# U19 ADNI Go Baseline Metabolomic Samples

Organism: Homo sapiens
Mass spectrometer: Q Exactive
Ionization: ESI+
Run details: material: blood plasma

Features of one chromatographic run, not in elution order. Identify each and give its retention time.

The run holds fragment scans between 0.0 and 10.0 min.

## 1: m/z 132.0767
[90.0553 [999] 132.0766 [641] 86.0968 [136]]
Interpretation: The ion is C4H10N3O2+. Likely class: Carboxylic acids and derivatives. Estimated probability 1.00. RT 0.26 min.
Peak formulas, by exact mass: 90.0553 = C3H8NO2+ (loss of CH2N2); 132.0766 = C4H10N3O2+ precursor

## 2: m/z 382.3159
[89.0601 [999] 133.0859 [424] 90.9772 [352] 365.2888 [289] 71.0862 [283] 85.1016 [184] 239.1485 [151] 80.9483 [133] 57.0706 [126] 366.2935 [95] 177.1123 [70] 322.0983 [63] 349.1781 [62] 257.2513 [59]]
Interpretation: Likely formula C19H40O6 ([M+NH4]+, ion C19H44NO6+). Likely class: Organooxygen compounds. Estimated probability 0.96. RT 5.02 min.
Possible structures for C19H40O6 [M+NH4]+ (probability): 3,6,9,12,15-Pentaoxatetracosan-1-ol, CCCCCCCCCOCCOCCOCCOCCOCCO, p=0.51; CCC(C)CCCCCOCCOCCOCCOCCOCCO, p=0.05; CC(C)CCCCCCOCCOCCOCCOCCOCCO, p=0.04; CCCCCC(C)CCOCCOCCOCCOCCOCCO, p=0.04; CCCCCCC(C)COCCOCCOCCOCCOCCO, p=0.03; other, p=0.33
Peak formulas, by exact mass: 57.0706 = C4H9+; 71.0862 = C5H11+; 85.1016 = C6H13+; 89.0601 = C4H9O2+; 133.0859 = C6H13O3+; 177.1123 = C8H17O4+; 239.1485 = C10H23O6+; 365.2888 = C19H41O6+ (loss of NH3)

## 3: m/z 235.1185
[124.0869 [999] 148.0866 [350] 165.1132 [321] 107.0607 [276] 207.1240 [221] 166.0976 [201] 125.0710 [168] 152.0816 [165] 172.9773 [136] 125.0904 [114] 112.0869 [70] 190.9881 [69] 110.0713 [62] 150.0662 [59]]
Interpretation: Best ion formula, uncertain: C11H15N4O2+. Estimated probability 0.51. RT 8.24 min.
Peak formulas, by exact mass: 107.0607 = C6H7N2+; 110.0713 = C5H8N3+; 112.0869 = C5H10N3+; 124.0869 = C6H10N3+; 125.0710 = C6H9N2O+; 148.0866 = C8H10N3+ (loss of C3H5NO2); 150.0662 = C7H8N3O+ (loss of C4H7NO); 152.0816 = C7H10N3O+ (loss of C4H5NO); 165.1132 = C8H13N4+ (loss of C3H2O2); 166.0976 = C8H12N3O+ (loss of C3H3NO); 207.1240 = C10H15N4O+ (loss of CO)

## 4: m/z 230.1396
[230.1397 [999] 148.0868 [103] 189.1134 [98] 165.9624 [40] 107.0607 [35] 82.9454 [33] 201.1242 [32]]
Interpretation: The ion is C12H16N5+. Estimated probability 1.00. RT 6.15 min.
Peak formulas, by exact mass: 107.0607 = C6H7N2+; 148.0868 = C8H10N3+ (loss of C4H6N2); 189.1134 = C10H13N4+ (loss of C2H3N); 230.1397 = C12H16N5+ precursor

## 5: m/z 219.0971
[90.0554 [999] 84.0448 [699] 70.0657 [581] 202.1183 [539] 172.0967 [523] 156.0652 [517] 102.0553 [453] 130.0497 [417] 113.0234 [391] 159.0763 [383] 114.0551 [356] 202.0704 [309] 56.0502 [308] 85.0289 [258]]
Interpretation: Likely formula C8H14N2O5 ([M+H]+, ion C8H15N2O5+). Likely class: Carboxylic acids and derivatives. Estimated probability 0.97. RT 0.33 min.
Peak formulas, by exact mass: 56.0502 = C3H6N+; 70.0657 = C4H8N+; 84.0448 = C4H6NO+; 85.0289 = C4H5O2+; 90.0554 = C3H8NO2+; 102.0553 = C4H8NO2+; 113.0234 = C5H5O3+; 114.0551 = C5H8NO2+; 130.0497 = C5H8NO3+ (loss of C3H7NO2); 156.0652 = C7H10NO3+ (loss of CH5NO2); 159.0763 = C6H11N2O3+ (loss of C2H4O2); 202.0704 = C8H12NO5+ (loss of NH3)

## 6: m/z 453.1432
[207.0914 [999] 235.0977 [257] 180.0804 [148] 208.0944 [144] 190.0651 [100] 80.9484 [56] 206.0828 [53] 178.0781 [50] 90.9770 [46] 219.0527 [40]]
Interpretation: Likely formula C22H21ClN6O3 ([M+H]+, ion C22H22ClN6O3+). Estimated probability 0.91. RT 3.47 min.
Possible structures for C22H21ClN6O3 [M+H]+ (probability): CC(O)CCc1nc(Cl)c(C(=O)O)n1Cc1ccc(-c2ccccc2-c2nn[nH]n2)cc1 (in silico), p=0.09; CCCC(O)c1nc(Cl)c(C(=O)O)n1Cc1ccc(-c2ccccc2-c2nn[nH]n2)cc1 (in silico), p=0.03; other, p=0.88
Peak formulas, by exact mass: 180.0804 = C13H10N+; 190.0651 = C14H8N+; 207.0914 = C14H11N2+; 219.0527 = C8H12ClN2O3+; 235.0977 = C14H11N4+
